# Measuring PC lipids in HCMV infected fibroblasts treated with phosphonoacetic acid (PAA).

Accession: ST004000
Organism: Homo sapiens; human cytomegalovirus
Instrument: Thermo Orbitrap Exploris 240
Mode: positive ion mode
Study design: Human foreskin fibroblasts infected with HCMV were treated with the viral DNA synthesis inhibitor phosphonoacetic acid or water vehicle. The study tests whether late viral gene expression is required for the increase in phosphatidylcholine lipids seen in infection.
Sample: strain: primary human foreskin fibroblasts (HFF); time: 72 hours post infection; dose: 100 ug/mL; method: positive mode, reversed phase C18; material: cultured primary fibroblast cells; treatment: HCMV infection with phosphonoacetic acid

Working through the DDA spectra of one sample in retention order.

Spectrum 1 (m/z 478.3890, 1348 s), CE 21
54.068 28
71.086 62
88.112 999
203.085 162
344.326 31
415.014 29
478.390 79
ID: Ion formula probably C29H52NO4+.
Annotated peaks: 71.086 C5H11+ | 88.112 C5H14N+ | 478.390 C29H52NO4+ precursor

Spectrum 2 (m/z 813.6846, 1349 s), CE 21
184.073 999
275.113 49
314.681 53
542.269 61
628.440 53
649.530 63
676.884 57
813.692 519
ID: sphingomyelin; SM 42:2;O2; C47H93N2O6P; [M+H]+.
Annotated peaks: 184.073 C5H15NO4P+ | 813.692 C47H94N2O6P+ precursor

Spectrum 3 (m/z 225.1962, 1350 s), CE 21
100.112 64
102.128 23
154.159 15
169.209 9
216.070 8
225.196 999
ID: Ion formula C13H25N2O+; adduct and structure open.
Annotated peaks: 100.112 C6H14N+ | 102.128 C6H16N+ | 154.159 C10H20N+ loss of C3H5NO | 225.196 C13H25N2O+ precursor
Candidates for C13H24N2O [M+H]+, with the chance of each: 0.36 Dicyclohexylurea, O=C(NC1CCCCC1)NC1CCCCC1 | 0.64 something else

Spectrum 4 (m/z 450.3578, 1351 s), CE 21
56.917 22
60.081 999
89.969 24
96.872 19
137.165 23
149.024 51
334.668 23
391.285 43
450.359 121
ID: Ion formula C27H48NO4+; adduct and structure open.
Annotated peaks: 60.081 C3H10N+ | 149.024 C8H5O3+ | 391.285 C24H39O4+ loss of C3H9N | 450.359 C27H48NO4+ precursor

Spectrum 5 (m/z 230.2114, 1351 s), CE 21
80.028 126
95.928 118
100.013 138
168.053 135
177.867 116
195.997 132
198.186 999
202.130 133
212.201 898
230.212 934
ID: Ion formula C13H28NO2+; adduct and structure open.
Annotated peaks: 198.186 C12H24NO+ loss of CH4O | 212.201 C13H26NO+ loss of H2O | 230.212 C13H28NO2+ precursor

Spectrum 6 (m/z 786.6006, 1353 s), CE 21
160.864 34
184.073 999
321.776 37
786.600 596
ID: Ion formula C44H85NO8P+; adduct and structure open.
Annotated peaks: 184.073 C5H15NO4P+ | 786.600 C44H85NO8P+ precursor

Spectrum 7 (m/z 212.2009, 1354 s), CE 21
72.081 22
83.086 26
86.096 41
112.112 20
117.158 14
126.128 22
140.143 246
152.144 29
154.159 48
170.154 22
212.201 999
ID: Ion formula C13H26NO+; adduct and structure open.
Annotated peaks: 72.081 C4H10N+ | 83.086 C6H11+ | 86.096 C5H12N+ | 112.112 C7H14N+ | 126.128 C8H16N+ loss of C5H10O | 140.143 C9H18N+ loss of C4H8O | 152.144 C10H18N+ loss of C3H8O | 154.159 C10H20N+ loss of C3H6O | 170.154 C10H20NO+ loss of C3H6 | 212.201 C13H26NO+ precursor

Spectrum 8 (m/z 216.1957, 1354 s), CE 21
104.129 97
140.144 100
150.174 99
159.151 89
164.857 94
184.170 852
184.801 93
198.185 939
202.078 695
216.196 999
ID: Ion formula C12H26NO2+; adduct and structure open.
Annotated peaks: 140.144 C9H18N+ loss of C3H8O2 | 184.170 C11H22NO+ loss of CH4O | 198.185 C12H24NO+ loss of H2O | 216.196 C12H26NO2+ precursor

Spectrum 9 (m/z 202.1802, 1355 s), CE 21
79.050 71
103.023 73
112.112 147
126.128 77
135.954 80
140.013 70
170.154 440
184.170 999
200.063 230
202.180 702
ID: Ion C11H24NO2+, likely [M+H]+ of C11H23NO2; structure open.
Annotated peaks: 112.112 C7H14N+ loss of C4H10O2 | 126.128 C8H16N+ loss of C3H8O2 | 170.154 C10H20NO+ loss of CH4O | 184.170 C11H22NO+ loss of H2O | 202.180 C11H24NO2+ precursor
Candidates for C11H23NO2 [M+H]+, with the chance of each: 0.11 11-aminoundecanoicacid, NCCCCCCCCCCC(=O)O | 0.89 something else

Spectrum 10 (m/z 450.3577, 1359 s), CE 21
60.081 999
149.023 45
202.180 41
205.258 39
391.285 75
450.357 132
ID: Ion formula C27H48NO4+; adduct and structure open.
Annotated peaks: 60.081 C3H10N+ | 149.023 C8H5O3+ | 202.180 C11H24NO2+ | 391.285 C24H39O4+ loss of C3H9N | 450.357 C27H48NO4+ precursor

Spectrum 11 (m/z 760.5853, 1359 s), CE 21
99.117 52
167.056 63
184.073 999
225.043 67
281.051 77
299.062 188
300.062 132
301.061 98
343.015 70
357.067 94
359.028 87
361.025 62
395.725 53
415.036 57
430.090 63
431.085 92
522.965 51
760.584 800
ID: Ion C42H83NO8P+, likely [M+H]+ of C42H82NO8P; structure open.
Annotated peaks: 99.117 C7H15+ | 184.073 C5H15NO4P+ | 760.584 C42H83NO8P+ precursor

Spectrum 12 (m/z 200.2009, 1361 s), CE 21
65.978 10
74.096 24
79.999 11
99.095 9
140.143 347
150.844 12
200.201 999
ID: Ion formula C12H26NO+; adduct and structure open.
Annotated peaks: 74.096 C4H12N+ | 140.143 C9H18N+ loss of C3H8O | 200.201 C12H26NO+ precursor

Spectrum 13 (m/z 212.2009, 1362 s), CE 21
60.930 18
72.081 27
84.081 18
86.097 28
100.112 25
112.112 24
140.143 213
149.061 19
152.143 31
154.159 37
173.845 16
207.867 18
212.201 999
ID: Ion formula C13H26NO+; adduct and structure open.
Annotated peaks: 72.081 C4H10N+ | 84.081 C5H10N+ | 86.097 C5H12N+ | 100.112 C6H14N+ | 112.112 C7H14N+ | 140.143 C9H18N+ loss of C4H8O | 152.143 C10H18N+ loss of C3H8O | 154.159 C10H20N+ loss of C3H6O | 212.201 C13H26NO+ precursor

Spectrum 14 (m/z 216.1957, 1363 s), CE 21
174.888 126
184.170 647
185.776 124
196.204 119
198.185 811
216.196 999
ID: Ion C12H26NO2+, likely [M+H]+ of C12H25NO2; structure open.
Annotated peaks: 184.170 C11H22NO+ loss of CH4O | 198.185 C12H24NO+ loss of H2O | 216.196 C12H26NO2+ precursor

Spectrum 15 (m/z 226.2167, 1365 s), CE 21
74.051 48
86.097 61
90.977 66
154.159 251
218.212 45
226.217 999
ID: Ion formula C14H28NO+; adduct and structure open.
Annotated peaks: 86.097 C5H12N+ | 154.159 C10H20N+ loss of C4H8O | 226.217 C14H28NO+ precursor

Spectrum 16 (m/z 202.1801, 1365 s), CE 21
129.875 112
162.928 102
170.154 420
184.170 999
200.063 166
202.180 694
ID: Ion C11H24NO2+, likely [M+H]+ of C11H23NO2; structure open.
Annotated peaks: 170.154 C10H20NO+ loss of CH4O | 184.170 C11H22NO+ loss of H2O | 202.180 C11H24NO2+ precursor
Candidates for C11H23NO2 [M+H]+, with the chance of each: 0.19 11-aminoundecanoicacid, NCCCCCCCCCCC(=O)O | 0.81 something else

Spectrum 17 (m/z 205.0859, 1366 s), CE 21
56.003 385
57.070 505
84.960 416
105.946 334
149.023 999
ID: Ion formula C12H13O3+; adduct and structure open.
Annotated peaks: 57.070 C4H9+ | 149.023 C8H5O3+ loss of C4H8
Candidates for C12H14O4 [M+H-H2O]+, with the chance of each: 0.30 Diethyl phthalate, CCOC(=O)c1ccccc1C(=O)OCC | 0.09 Monobutyl phthalate, CCCCOC(=O)c1ccccc1C(=O)O | 0.61 something else

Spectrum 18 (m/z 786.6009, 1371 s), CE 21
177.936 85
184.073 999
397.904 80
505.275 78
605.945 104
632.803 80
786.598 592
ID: Level 3: PC 36:2 | C44H84NO8P | [M+H]+.
Annotated peaks: 184.073 C5H15NO4P+ | 786.598 C44H85NO8P+ precursor

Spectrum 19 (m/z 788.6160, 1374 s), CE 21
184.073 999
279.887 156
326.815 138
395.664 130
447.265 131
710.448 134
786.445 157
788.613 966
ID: phosphatidylcholine; PC 36:1; C44H86NO8P; [M+H]+.
Annotated peaks: 184.073 C5H15NO4P+ | 788.613 C44H87NO8P+ precursor

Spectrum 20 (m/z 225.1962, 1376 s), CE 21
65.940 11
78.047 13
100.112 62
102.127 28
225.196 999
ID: Ion formula C13H25N2O+; adduct and structure open.
Annotated peaks: 78.047 C6H6+• | 100.112 C6H14N+ | 102.127 C6H16N+ | 225.196 C13H25N2O+ precursor
Candidates for C13H24N2O [M+H]+, with the chance of each: 0.36 Dicyclohexylurea, O=C(NC1CCCCC1)NC1CCCCC1 | 0.64 something else

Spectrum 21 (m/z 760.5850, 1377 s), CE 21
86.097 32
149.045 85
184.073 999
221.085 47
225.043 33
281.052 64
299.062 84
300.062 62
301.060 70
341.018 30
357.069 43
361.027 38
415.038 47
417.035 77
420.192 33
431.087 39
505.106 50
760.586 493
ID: Ion C42H83NO8P+, likely [M+H]+ of C42H82NO8P; structure open.
Annotated peaks: 149.045 C5H9O5+ | 184.073 C5H15NO4P+ | 760.586 C42H83NO8P+ precursor

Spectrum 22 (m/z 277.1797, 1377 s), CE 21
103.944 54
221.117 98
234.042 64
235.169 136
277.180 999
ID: Ion formula C17H25O3+; adduct and structure open.
Annotated peaks: 221.117 C13H17O3+ loss of C4H8 | 235.169 C15H23O2+ loss of C2H2O | 277.180 C17H25O3+ precursor

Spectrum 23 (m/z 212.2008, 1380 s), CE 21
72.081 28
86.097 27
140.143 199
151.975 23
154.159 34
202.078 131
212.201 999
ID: Ion formula C13H26NO+; adduct and structure open.
Annotated peaks: 72.081 C4H10N+ | 86.097 C5H12N+ | 140.143 C9H18N+ loss of C4H8O | 154.159 C10H20N+ loss of C3H6O | 212.201 C13H26NO+ precursor

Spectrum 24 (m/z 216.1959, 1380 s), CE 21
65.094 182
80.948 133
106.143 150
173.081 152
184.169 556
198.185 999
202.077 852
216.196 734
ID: Ion formula C12H26NO2+; adduct and structure open.
Annotated peaks: 184.169 C11H22NO+ loss of CH4O | 198.185 C12H24NO+ loss of H2O | 216.196 C12H26NO2+ precursor

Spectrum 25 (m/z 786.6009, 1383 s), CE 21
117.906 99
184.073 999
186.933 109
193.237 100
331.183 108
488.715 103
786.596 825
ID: PC 36:2, C44H84NO8P, [M+H]+; phosphatidylcholine by its class-specific fragments.
Annotated peaks: 184.073 C5H15NO4P+ | 786.596 C44H85NO8P+ precursor

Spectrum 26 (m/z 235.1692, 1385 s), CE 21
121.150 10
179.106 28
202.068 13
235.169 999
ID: Ion formula C15H23O2+; adduct and structure open.
Annotated peaks: 179.106 C11H15O2+ loss of C4H8 | 235.169 C15H23O2+ precursor

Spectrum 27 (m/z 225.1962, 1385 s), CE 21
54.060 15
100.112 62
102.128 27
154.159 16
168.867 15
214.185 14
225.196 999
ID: Ion formula C13H25N2O+; adduct and structure open.
Annotated peaks: 100.112 C6H14N+ | 102.128 C6H16N+ | 154.159 C10H20N+ loss of C3H5NO | 225.196 C13H25N2O+ precursor

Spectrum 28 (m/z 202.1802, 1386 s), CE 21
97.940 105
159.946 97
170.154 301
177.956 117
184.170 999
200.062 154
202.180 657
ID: Ion C11H24NO2+, likely [M+H]+ of C11H23NO2; structure open.
Annotated peaks: 170.154 C10H20NO+ loss of CH4O | 184.170 C11H22NO+ loss of H2O | 202.180 C11H24NO2+ precursor
Candidates for C11H23NO2 [M+H]+, with the chance of each: 0.11 11-aminoundecanoicacid, NCCCCCCCCCCC(=O)O | 0.89 something else

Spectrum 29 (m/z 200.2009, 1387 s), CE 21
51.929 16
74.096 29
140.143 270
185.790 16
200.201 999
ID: Ion formula C12H26NO+; adduct and structure open.
Annotated peaks: 74.096 C4H12N+ | 140.143 C9H18N+ loss of C3H8O | 200.201 C12H26NO+ precursor
